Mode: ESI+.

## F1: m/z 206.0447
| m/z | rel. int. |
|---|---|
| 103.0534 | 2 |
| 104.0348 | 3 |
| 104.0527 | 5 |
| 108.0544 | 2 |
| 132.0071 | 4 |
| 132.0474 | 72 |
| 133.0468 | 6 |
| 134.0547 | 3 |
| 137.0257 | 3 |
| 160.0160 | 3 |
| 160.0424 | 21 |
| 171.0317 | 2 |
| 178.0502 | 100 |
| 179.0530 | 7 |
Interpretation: xanthurenic acid, C10H7NO4, [M+H]+, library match (level 2). SMILES O=C(O)c1cc(=O)c2cccc(O)c2[nH]1. Compound class: Organoheterocyclic compounds > Quinolines and derivatives. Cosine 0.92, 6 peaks. Observed at 1.3 min.
Annotated peaks: 178.0502 C9H8NO3+ loss of CO

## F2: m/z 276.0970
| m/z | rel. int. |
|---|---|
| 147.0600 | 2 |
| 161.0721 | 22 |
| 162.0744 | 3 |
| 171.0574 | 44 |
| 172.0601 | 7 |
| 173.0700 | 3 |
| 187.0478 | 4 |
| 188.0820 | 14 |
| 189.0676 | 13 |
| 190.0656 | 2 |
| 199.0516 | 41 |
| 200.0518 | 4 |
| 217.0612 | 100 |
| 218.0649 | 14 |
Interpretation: Ion C13H14N3O4+, likely [M+H]+ of C13H13N3O4; structure open. Class: Carboxylic acids and derivatives. Confidence 0.97. Observed at 2.2 min.
Ranked candidates for C13H13N3O4 [M+H]+: CC(=O)NC(Cc1nc2ccccc2[nH]c1=O)C(=O)O (in silico), p=0.07; CC(=O)NC(Cc1c[nH]c2c1C=CC(=N)C2=O)C(=O)O (in silico), p=0.03; not listed, p=0.90
Annotated peaks: 161.0721 C9H9N2O+; 188.0820 C10H10N3O+ loss of C3H4O3; 189.0676 C10H9N2O2+ loss of C3H5NO2; 199.0516 C11H7N2O2+ loss of C2H7NO2; 217.0612 C11H9N2O3+ loss of C2H5NO

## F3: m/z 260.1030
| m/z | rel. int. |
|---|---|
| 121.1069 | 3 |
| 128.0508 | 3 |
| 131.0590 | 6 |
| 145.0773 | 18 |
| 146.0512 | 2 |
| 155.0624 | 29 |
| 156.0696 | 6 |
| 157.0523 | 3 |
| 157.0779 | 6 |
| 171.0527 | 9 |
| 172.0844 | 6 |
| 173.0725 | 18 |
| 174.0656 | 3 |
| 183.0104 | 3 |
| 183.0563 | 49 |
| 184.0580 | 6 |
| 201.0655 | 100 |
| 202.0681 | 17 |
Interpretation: Ion C13H14N3O3+, likely [M+H]+ of C13H13N3O3; structure open. Class: Carboxylic acids and derivatives. Confidence 0.98. Observed at 2.4 min.
Ranked candidates for C13H13N3O3 [M+H]+: 2-acetamido-3-quinoxalin-2-ylpropanoic acid, CC(=O)NC(Cc1cnc2ccccc2n1)C(=O)O, p=0.09; CC(=O)NC(Cc1ncnc2ccccc12)C(=O)O (in silico), p=0.04; not listed, p=0.87
Annotated peaks: 145.0773 C9H9N2+; 173.0725 C10H9N2O+ loss of C3H5NO2; 183.0563 C11H7N2O+ loss of C2H7NO2; 201.0655 C11H9N2O2+ loss of C2H5NO

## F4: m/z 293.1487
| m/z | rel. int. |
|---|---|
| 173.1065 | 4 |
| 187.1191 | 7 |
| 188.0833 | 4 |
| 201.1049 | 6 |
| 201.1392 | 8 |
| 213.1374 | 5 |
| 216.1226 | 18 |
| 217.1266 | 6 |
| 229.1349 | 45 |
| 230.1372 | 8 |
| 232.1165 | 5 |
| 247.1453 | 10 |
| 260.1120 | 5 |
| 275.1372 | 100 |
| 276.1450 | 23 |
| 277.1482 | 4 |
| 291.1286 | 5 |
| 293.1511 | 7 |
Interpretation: Ion C15H21N2O4+, likely [M+H]+ of C15H20N2O4; structure open. Confidence 0.80. Observed at 2.4 min.
Annotated peaks: 201.1392 C13H17N2+ loss of C2H4O4; 213.1374 C14H17N2+ loss of CH4O4; 216.1226 C10H18NO4+ loss of C5H3N; 229.1349 C14H17N2O+ loss of CH2O2 + H2O; 247.1453 C14H19N2O2+ loss of CH2O2; 275.1372 C15H19N2O3+ loss of H2O; 293.1511 C15H21N2O4+ precursor

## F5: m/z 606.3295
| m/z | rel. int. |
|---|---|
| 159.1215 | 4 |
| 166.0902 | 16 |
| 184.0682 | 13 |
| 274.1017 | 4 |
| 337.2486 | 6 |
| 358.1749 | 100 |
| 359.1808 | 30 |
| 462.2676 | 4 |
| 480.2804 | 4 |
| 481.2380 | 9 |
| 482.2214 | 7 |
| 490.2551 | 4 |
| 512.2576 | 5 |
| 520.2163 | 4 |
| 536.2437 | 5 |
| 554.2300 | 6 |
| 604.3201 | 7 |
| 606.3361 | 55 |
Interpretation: No annotation. Observed at 4.1 min.

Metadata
Source given for the study: animalia
Instrument: maXis
Preparation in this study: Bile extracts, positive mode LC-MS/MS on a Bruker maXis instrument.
Method: positive mode LC-MS/MS, maXis
Material: bile
Study: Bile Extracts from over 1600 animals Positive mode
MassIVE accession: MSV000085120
